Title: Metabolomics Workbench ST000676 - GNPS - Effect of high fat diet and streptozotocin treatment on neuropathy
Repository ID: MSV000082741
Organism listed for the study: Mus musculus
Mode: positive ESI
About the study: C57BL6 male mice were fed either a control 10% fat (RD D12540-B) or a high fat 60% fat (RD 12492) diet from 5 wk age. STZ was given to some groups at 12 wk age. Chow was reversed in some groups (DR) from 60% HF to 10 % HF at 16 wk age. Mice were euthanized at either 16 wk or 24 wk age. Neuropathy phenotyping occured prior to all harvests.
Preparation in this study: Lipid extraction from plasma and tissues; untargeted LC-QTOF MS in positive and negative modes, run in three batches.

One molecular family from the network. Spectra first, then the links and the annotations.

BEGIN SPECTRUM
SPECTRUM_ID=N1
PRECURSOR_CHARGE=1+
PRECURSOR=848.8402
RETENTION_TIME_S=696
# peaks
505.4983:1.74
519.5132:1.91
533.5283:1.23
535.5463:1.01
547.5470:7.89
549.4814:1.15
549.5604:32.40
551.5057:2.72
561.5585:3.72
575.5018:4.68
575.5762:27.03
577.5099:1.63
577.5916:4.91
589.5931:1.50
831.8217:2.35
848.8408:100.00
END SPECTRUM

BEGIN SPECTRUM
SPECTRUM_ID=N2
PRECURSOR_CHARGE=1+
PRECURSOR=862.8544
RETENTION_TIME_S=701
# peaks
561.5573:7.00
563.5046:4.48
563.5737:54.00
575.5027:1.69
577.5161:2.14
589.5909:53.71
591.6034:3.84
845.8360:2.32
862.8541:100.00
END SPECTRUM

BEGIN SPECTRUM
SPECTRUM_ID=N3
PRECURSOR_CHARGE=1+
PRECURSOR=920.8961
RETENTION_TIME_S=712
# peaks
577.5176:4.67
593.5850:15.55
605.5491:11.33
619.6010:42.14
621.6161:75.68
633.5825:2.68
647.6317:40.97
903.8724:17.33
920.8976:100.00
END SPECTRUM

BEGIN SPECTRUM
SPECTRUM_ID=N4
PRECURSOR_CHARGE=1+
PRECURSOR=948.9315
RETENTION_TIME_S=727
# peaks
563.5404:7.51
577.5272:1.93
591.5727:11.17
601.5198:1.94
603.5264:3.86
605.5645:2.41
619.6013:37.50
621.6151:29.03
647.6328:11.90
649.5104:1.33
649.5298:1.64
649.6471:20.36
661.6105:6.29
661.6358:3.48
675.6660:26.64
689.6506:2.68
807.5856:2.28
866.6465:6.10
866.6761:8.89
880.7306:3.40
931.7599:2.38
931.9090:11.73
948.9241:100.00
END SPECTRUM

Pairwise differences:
N3 - N1: 72.0559 (+C4H8O)
N4 - N3: 28.0353 (+C2H4)
N2 - N1: 14.0142 (+CH2)

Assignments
N3: Assigned ions: 903.8724 C59H115O5+, 647.6317 C43H83O3+, 621.6161 C41H81O3+, 619.6010 C41H79O3+. Ion formula probably C59H118NO5+.
N1: Ion formula probably C55H110NO4+.
N4: Ion formula probably C61H122NO5+.
N2: Level 4: C56H108O4 | [M+NH4]+.
